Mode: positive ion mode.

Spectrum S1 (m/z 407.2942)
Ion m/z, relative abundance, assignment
407.294, 1.000, C28H39O2+ precursor
405.298, 0.094, 
389.284, 0.180, C28H37O+ (loss of H2O)
363.305, 0.065, C27H39+ (loss of CO2)
251.180, 0.072, C19H23+
241.122, 0.135, C16H17O2+
214.131, 0.099, 
213.128, 0.808, C15H17O+
198.104, 0.079, 
197.132, 0.070, C15H17+
195.117, 0.085, C15H15+
186.222, 0.090, 
185.133, 0.330, C14H17+
184.074, 0.094, 
173.096, 0.239, C12H13O+
171.117, 0.080, C13H15+
157.101, 0.134, C12H13+
135.081, 0.087, C9H11O+
123.117, 0.098, C9H15+
121.102, 0.136, C9H13+
105.071, 0.273, C8H9+
101.060, 0.074, C5H9O2+
100.113, 0.123, 
95.086, 0.082, C7H11+
89.060, 0.121, 
81.071, 0.091, C6H9+
71.086, 0.094, C5H11+
57.071, 0.077, C4H9+
Interpretation: Best ion formula, uncertain: C28H39O2+. Estimated probability 0.87. Eluted at 13.6 min.

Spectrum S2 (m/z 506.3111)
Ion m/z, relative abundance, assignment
427.321, 0.042, 
367.321, 0.424, 
355.264, 0.055, C24H35O2+
337.252, 0.052, C24H33O+
280.199, 0.047, 
279.195, 0.203, C17H27O3+
251.128, 0.132, C14H19O4+
210.121, 0.042, 
209.117, 0.380, C12H17O3+
187.133, 0.055, C10H19O3+
173.096, 0.174, C12H13O+
135.081, 0.273, C9H11O+
130.159, 0.138, 
127.076, 0.055, C7H11O2+
118.059, 0.055, 
117.055, 1.000, C5H9O3+
115.076, 0.049, C6H11O2+
109.102, 0.040, C8H13+
95.086, 0.042, C7H11+
89.060, 0.047, 
81.071, 0.045, C6H9+
71.087, 0.152, C5H11+
57.035, 0.062, C3H5O+
Interpretation: C28H44NO7+; most likely C28H40O7 as [M+NH4]+. No structure assigned. Estimated probability 0.97. Eluted at 13.6 min.

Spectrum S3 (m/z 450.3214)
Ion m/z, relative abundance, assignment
373.273, 0.059, C24H37O3+ (loss of C2H7NO2)
356.267, 0.301, 
355.263, 1.000, C24H35O2+ (loss of C2H9NO3)
338.257, 0.087, 
337.254, 0.328, C24H33O+
336.228, 0.084, 
318.150, 0.050, 
310.261, 0.110, 
309.258, 0.422, C23H33+
293.223, 0.049, 
245.154, 0.123, C16H21O2+
227.143, 0.058, C16H19O+
215.180, 0.048, C16H23+
169.097, 0.069, 
125.097, 0.066, C8H13O+
121.065, 0.057, C8H9O+
114.092, 0.212, 
105.071, 0.157, C8H9+
100.113, 0.048, 
89.060, 0.052, 
74.097, 0.100, 
Interpretation: Composition C26H44NO5+; not identified further. Class: Steroids and steroid derivatives. Estimated probability 0.98. Eluted at 13.6 min.

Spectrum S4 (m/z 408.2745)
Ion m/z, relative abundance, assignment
313.216, 0.335, C21H29O2+ (loss of C2H9NO3)
295.205, 0.232, C21H27O+
231.175, 0.235, C16H23O+
213.128, 0.471, C15H17O+
203.180, 0.734, C15H23+
189.128, 0.263, C13H17O+
175.112, 0.198, C12H15O+
173.096, 0.300, C12H13O+
161.133, 0.247, C12H17+
149.133, 0.295, C11H17+
147.117, 0.300, C11H15+
133.101, 0.265, C10H13+
123.117, 0.282, C9H15+
123.081, 0.213, C8H11O+
121.102, 0.319, C9H13+
119.086, 0.307, C9H11+
111.081, 0.233, C7H11O+
109.102, 0.631, C8H13+
109.029, 0.217, C6H5O2+
107.086, 0.629, C8H11+
105.071, 0.459, C8H9+
100.113, 0.293, 
95.086, 1.000, C7H11+
95.050, 0.312, C6H7O+
89.061, 0.205, 
83.050, 0.290, C5H7O+
81.071, 0.274, C6H9+
81.034, 0.787, C5H5O+
Interpretation: Composition C23H38NO5+; not identified further. Estimated probability 1.00. Eluted at 13.6 min.

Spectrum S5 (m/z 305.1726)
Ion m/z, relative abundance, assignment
305.171, 0.205, C16H26NaO4+ precursor
273.149, 0.076, 
253.882, 0.050, 
246.155, 0.184, 
245.151, 1.000, C14H22NaO2+ (loss of C2H4O2)
219.138, 0.050, C14H19O2+ (loss of C2H7NaO2)
205.123, 0.050, C13H17O2+
201.091, 0.197, 
173.097, 0.293, 
165.092, 0.050, C10H13O2+
145.101, 0.181, C11H13+
145.050, 0.346, C6H9O4+
129.091, 0.111, C7H13O2+
121.101, 0.043, C9H13+
113.060, 0.130, C6H9O2+
111.117, 0.131, C8H15+
107.086, 0.077, C8H11+
105.071, 0.644, C8H9+
101.061, 0.244, C5H9O2+
99.045, 0.218, C5H7O2+
95.086, 0.216, C7H11+
93.070, 0.049, C7H9+
83.086, 0.091, C6H11+
83.011, 0.257, C2H4NaO2+
81.071, 0.049, C6H9+
73.066, 0.105, C4H9O+
71.087, 0.213, C5H11+
69.071, 0.093, C5H9+
Interpretation: C16H26NaO4+; most likely C16H26O4 as [M+Na]+. No structure assigned. This ion alone may not settle the call. Estimated probability 0.93. Eluted at 13.7 min.

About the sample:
Species: Fusarium fujikuroi
MS platform: Q Exactive
This injection: medium: low-nitrogen ICI medium (6 mM NH4NO3); material: culture extract; treatment: unconditioned medium control
Dataset: Fusarium
